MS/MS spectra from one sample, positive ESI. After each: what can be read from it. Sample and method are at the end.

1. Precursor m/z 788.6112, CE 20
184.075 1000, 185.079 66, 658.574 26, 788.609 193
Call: Lipid: PC 36:1 (C44H86NO8P, [M+H]+). It comes off at 301 s.

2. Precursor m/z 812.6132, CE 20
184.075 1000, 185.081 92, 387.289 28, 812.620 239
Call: Lipid: PC 38:3 (C46H86NO8P, [M+H]+). Sum composition; the individual chains are not resolved. It comes off at 301 s.

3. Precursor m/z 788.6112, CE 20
184.076 1000 C12H10NO+, 185.078 48, 788.622 185 precursor
Call: Fragments are those of a phosphatidylcholine. Mass fits PC 36:1, C44H86NO8P, as [M+H]+. It comes off at 301 s.

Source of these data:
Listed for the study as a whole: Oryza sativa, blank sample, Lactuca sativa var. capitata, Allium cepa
Instrument: Waters Xevo G2 Q-Tof
Sample: cultivar: Kyoshizuku; tissue: leaf, stem; growth med: soil (promix and vermiculite); organism: Cucumis sativus
Project: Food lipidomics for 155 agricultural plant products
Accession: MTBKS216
